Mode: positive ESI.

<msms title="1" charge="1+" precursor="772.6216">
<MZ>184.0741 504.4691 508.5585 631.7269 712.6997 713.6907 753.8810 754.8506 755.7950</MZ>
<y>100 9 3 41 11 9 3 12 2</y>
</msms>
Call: ether phosphatidylcholine; PC O-36:2; C44H86NO7P; [M+H]+. Elutes at 62.6 min.

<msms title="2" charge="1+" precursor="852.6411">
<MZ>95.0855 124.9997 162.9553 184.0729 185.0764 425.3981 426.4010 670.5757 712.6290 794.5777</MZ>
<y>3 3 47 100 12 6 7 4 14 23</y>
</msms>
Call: Precursor ion composition C49H91NO8P+; no structure assigned. Elutes at 65.1 min.
Peaks: 425.3981 C27H53O3+ | 184.0729 C5H15NO4P+

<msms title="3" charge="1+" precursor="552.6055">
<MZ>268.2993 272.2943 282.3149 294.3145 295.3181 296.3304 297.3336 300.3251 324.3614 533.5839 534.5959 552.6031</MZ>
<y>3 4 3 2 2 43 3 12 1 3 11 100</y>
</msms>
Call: Level 4: C37H77NO | [M+H]+. Elutes at 66.7 min.
Peaks: 552.6031 C37H78NO+ precursor | 534.5959 C37H76N+ (loss of H2O) | 300.3251 C19H42NO+ | 296.3304 C20H42N+ | 294.3145 C20H40N+ | 282.3149 C19H40N+ | 272.2943 C17H38NO+ | 268.2993 C18H38N+

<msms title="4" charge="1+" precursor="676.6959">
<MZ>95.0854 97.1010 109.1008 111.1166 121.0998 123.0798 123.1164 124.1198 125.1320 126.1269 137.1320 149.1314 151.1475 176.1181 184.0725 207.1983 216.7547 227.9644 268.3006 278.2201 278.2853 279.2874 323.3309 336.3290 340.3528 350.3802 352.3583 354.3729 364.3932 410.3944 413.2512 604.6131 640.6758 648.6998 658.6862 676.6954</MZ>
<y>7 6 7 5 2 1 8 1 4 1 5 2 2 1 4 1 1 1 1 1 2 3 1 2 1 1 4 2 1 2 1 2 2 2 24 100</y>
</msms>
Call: Precursor ion composition C45H90NO2+; no structure assigned. Elutes at 67.8 min.
Peaks: 676.6954 C45H90NO2+ precursor | 658.6862 C45H88NO+ (loss of H2O) | 648.6998 C44H90NO+ (loss of CO) | 640.6758 C45H86N+ (loss of 2 H2O) | 364.3932 C25H50N+ | 354.3729 C23H48NO+ | 352.3583 C23H46NO+ | 323.3309 C22H43O+ | 278.2853 C19H36N+ | 268.3006 C18H38N+ | 151.1475 C11H19+ | 149.1314 C11H17+ | 137.1320 C10H17+ | 126.1269 C8H16N+ | 125.1320 C9H17+ | 123.1164 C9H15+ | 123.0798 C8H11O+ | 121.0998 C9H13+ | 111.1166 C8H15+ | 109.1008 C8H13+ | 97.1010 C7H13+ | 95.0854 C7H11+

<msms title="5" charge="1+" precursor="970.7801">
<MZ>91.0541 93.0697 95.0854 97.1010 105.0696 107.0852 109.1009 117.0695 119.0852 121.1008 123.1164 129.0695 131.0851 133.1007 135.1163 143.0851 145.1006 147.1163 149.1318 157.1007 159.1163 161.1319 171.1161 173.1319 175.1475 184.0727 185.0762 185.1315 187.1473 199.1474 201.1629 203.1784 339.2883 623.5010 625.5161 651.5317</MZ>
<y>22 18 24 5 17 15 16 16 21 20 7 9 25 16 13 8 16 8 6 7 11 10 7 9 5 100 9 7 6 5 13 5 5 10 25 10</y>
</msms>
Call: Formula C63H100O6 ([M+NH4]+), rings plus double bonds: 14. No structure assigned. Elutes at 69.1 min.
Peaks: 651.5317 C43H71O4+ | 625.5161 C41H69O4+ | 623.5010 C41H67O4+ | 339.2883 C21H39O3+ | 203.1784 C15H23+ | 201.1629 C15H21+ | 199.1474 C15H19+ | 187.1473 C14H19+ | 185.1315 C14H17+ | 175.1475 C13H19+ | 173.1319 C13H17+ | 171.1161 C13H15+ | 161.1319 C12H17+ | 159.1163 C12H15+ | 157.1007 C12H13+ | 149.1318 C11H17+ | 147.1163 C11H15+ | 145.1006 C11H13+ | 143.0851 C11H11+ | 135.1163 C10H15+ | 133.1007 C10H13+ | 131.0851 C10H11+ | 129.0695 C10H9+ | 123.1164 C9H15+ | 121.1008 C9H13+ | 119.0852 C9H11+ | 117.0695 C9H9+ | 109.1009 C8H13+ | 107.0852 C8H11+ | 105.0696 C8H9+ | 97.1010 C7H13+ | 95.0854 C7H11+ | 93.0697 C7H9+ | 91.0541 C7H7+

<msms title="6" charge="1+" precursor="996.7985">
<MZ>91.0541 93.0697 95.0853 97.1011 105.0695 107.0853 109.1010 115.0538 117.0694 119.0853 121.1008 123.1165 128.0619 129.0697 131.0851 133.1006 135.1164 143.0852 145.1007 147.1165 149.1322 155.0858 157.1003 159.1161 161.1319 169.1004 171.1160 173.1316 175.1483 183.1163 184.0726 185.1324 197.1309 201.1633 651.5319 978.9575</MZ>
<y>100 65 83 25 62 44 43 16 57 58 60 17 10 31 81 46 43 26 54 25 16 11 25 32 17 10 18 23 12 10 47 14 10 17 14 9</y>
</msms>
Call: C65H102O6, seen as [M+NH4]+: TG 62:12. Sum composition; the individual chains are not resolved. Elutes at 69.5 min.
Peaks: 651.5319 C43H71O4+ | 201.1633 C15H21+ | 197.1309 C15H17+ | 185.1324 C14H17+ | 183.1163 C14H15+ | 175.1483 C13H19+ | 173.1316 C13H17+ | 171.1160 C13H15+ | 169.1004 C13H13+ | 161.1319 C12H17+ | 159.1161 C12H15+ | 157.1003 C12H13+ | 155.0858 C12H11+ | 147.1165 C11H15+ | 145.1007 C11H13+ | 143.0852 C11H11+ | 135.1164 C10H15+ | 133.1006 C10H13+ | 131.0851 C10H11+ | 129.0697 C10H9+ | 123.1165 C9H15+ | 121.1008 C9H13+ | 119.0853 C9H11+ | 117.0694 C9H9+ | 115.0538 C9H7+ | 109.1010 C8H13+ | 107.0853 C8H11+ | 105.0695 C8H9+ | 97.1011 C7H13+ | 95.0853 C7H11+ | 93.0697 C7H9+ | 91.0541 C7H7+

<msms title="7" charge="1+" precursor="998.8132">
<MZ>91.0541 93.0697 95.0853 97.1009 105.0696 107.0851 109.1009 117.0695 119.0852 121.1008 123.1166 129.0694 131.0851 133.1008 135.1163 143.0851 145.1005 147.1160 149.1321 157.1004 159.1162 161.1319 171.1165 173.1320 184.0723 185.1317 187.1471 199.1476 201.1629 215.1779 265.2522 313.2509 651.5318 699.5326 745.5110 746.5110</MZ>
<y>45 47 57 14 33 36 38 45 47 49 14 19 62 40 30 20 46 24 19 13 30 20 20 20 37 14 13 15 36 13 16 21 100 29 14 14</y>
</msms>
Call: Level 3: TG 62:11 | C65H104O6 | [M+NH4]+. Elutes at 69.7 min.
Peaks: 699.5326 C47H71O4+ | 651.5318 C43H71O4+ | 313.2509 C22H33O+ | 265.2522 C18H33O+ | 215.1779 C16H23+ | 201.1629 C15H21+ | 199.1476 C15H19+ | 187.1471 C14H19+ | 185.1317 C14H17+ | 173.1320 C13H17+ | 171.1165 C13H15+ | 161.1319 C12H17+ | 159.1162 C12H15+ | 157.1004 C12H13+ | 149.1321 C11H17+ | 147.1160 C11H15+ | 145.1005 C11H13+ | 143.0851 C11H11+ | 135.1163 C10H15+ | 133.1008 C10H13+ | 131.0851 C10H11+ | 129.0694 C10H9+ | 123.1166 C9H15+ | 121.1008 C9H13+ | 119.0852 C9H11+ | 117.0695 C9H9+ | 109.1009 C8H13+ | 107.0851 C8H11+ | 105.0696 C8H9+ | 97.1009 C7H13+ | 95.0853 C7H11+ | 93.0697 C7H9+ | 91.0541 C7H7+

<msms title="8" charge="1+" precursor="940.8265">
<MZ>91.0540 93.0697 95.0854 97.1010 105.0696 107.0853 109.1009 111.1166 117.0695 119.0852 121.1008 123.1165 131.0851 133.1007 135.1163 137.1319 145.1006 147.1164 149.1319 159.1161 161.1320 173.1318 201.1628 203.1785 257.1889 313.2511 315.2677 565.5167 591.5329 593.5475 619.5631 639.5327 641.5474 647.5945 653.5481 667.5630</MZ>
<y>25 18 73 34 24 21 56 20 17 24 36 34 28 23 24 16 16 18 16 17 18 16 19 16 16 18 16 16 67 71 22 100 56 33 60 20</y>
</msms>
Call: triacylglycerol; TG 57:5; C60H106O6; [M+NH4]+. Elutes at 71.4 min.
Peaks: 667.5630 C44H75O4+ | 653.5481 C43H73O4+ | 647.5945 C42H79O4+ | 641.5474 C42H73O4+ | 639.5327 C42H71O4+ | 619.5631 C40H75O4+ | 593.5475 C38H73O4+ | 591.5329 C38H71O4+ | 565.5167 C36H69O4+ | 315.2677 C22H35O+ | 313.2511 C22H33O+ | 257.1889 C18H25O+ | 203.1785 C15H23+ | 201.1628 C15H21+ | 173.1318 C13H17+ | 161.1320 C12H17+ | 159.1161 C12H15+ | 149.1319 C11H17+ | 147.1164 C11H15+ | 145.1006 C11H13+ | 137.1319 C10H17+ | 135.1163 C10H15+ | 133.1007 C10H13+ | 131.0851 C10H11+ | 123.1165 C9H15+ | 121.1008 C9H13+ | 119.0852 C9H11+ | 117.0695 C9H9+ | 111.1166 C8H15+ | 109.1009 C8H13+ | 107.0853 C8H11+ | 105.0696 C8H9+ | 97.1010 C7H13+ | 95.0854 C7H11+ | 93.0697 C7H9+ | 91.0540 C7H7+

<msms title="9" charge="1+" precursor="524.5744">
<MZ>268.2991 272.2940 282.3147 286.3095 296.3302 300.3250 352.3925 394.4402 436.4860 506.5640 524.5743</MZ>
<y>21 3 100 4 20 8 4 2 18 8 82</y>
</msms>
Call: C35H74NO+; most likely C35H74NO as [M]+. No structure assigned. Class: Organonitrogen compounds. Elutes at 71.7 min.
Peaks: 524.5743 C35H74NO+ precursor | 506.5640 C35H72N+ (loss of H2O) | 436.4860 C30H62N+ (loss of C5H12O) | 300.3250 C19H42NO+ | 296.3302 C20H42N+ | 286.3095 C18H40NO+ | 282.3147 C19H40N+ | 268.2991 C18H38N+

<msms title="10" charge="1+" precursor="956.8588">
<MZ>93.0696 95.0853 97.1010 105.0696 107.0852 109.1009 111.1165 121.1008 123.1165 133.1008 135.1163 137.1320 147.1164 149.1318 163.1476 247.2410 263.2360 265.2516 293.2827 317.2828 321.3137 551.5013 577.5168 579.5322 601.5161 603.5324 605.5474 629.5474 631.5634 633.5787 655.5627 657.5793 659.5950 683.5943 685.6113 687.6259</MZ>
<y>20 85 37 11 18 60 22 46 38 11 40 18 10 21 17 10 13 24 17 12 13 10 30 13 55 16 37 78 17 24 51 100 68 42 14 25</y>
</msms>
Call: Lipid: TG 58:4 (C61H110O6, [M+NH4]+). Sum composition; the individual chains are not resolved. Elutes at 72.0 min.
Peaks: 687.6259 C45H83O4+ | 685.6113 C45H81O4+ | 683.5943 C45H79O4+ | 659.5950 C43H79O4+ | 657.5793 C43H77O4+ | 655.5627 C43H75O4+ | 633.5787 C41H77O4+ | 631.5634 C41H75O4+ | 629.5474 C41H73O4+ | 605.5474 C39H73O4+ | 603.5324 C39H71O4+ | 601.5161 C39H69O4+ | 579.5322 C37H71O4+ | 577.5168 C37H69O4+ | 551.5013 C35H67O4+ | 321.3137 C22H41O+ | 317.2828 C22H37O+ | 293.2827 C20H37O+ | 265.2516 C18H33O+ | 263.2360 C18H31O+ | 247.2410 C18H31+ | 163.1476 C12H19+ | 149.1318 C11H17+ | 147.1164 C11H15+ | 137.1320 C10H17+ | 135.1163 C10H15+ | 133.1008 C10H13+ | 123.1165 C9H15+ | 121.1008 C9H13+ | 111.1165 C8H15+ | 109.1009 C8H13+ | 107.0852 C8H11+ | 105.0696 C8H9+ | 97.1010 C7H13+ | 95.0853 C7H11+ | 93.0696 C7H9+

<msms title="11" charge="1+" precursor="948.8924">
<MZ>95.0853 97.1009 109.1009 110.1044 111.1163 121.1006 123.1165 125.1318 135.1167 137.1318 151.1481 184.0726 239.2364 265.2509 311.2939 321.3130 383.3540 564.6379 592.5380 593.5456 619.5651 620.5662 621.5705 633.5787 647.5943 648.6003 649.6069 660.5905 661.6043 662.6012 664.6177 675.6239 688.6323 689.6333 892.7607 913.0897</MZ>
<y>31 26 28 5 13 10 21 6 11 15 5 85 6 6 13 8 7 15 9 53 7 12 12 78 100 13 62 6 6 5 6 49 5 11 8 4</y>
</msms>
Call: Lipid: TG 57:1 (C60H114O6, [M+NH4]+). Elutes at 72.7 min.
Peaks: 675.6239 C44H83O4+ | 664.6177 C42H82NO4+ | 662.6012 C42H80NO4+ | 649.6069 C42H81O4+ | 647.5943 C42H79O4+ | 633.5787 C41H77O4+ | 619.5651 C40H75O4+ | 593.5456 C38H73O4+ | 321.3130 C22H41O+ | 311.2939 C20H39O2+ | 265.2509 C18H33O+ | 239.2364 C16H31O+ | 151.1481 C11H19+ | 137.1318 C10H17+ | 135.1167 C10H15+ | 125.1318 C9H17+ | 123.1165 C9H15+ | 121.1006 C9H13+ | 111.1163 C8H15+ | 109.1009 C8H13+ | 97.1009 C7H13+ | 95.0853 C7H11+

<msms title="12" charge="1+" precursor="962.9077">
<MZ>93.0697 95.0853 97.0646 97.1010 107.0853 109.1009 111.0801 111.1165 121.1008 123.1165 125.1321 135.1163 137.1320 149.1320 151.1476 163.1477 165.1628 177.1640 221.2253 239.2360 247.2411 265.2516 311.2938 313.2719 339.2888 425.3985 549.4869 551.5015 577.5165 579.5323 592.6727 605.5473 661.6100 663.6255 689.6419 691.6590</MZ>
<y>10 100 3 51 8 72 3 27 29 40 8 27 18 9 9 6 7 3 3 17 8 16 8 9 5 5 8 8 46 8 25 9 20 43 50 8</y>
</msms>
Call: The ion is C61H120NO6+. Class: Glycerolipids. Elutes at 73.5 min.
Peaks: 691.6590 C45H87O4+ | 689.6419 C45H85O4+ | 663.6255 C43H83O4+ | 661.6100 C43H81O4+ | 605.5473 C39H73O4+ | 592.6727 C41H86N+ | 579.5323 C37H71O4+ | 577.5165 C37H69O4+ | 551.5015 C35H67O4+ | 549.4869 C35H65O4+ | 425.3985 C27H53O3+ | 339.2888 C21H39O3+ | 313.2719 C19H37O3+ | 311.2938 C20H39O2+ | 265.2516 C18H33O+ | 247.2411 C18H31+ | 239.2360 C16H31O+ | 165.1628 C12H21+ | 163.1477 C12H19+ | 151.1476 C11H19+ | 149.1320 C11H17+ | 137.1320 C10H17+ | 135.1163 C10H15+ | 125.1321 C9H17+ | 123.1165 C9H15+ | 121.1008 C9H13+ | 111.1165 C8H15+ | 109.1009 C8H13+ | 107.0853 C8H11+ | 97.1010 C7H13+ | 95.0853 C7H11+ | 93.0697 C7H9+

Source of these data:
Species: Homo sapiens
Instrument: LTQ Orbitrap Velos
Sample metadata: treatment: mock infection (control); method: lipidomics LC-MS/MS, HSST3 column, positive mode; material: primary lung fibroblasts; time: 12 h
Data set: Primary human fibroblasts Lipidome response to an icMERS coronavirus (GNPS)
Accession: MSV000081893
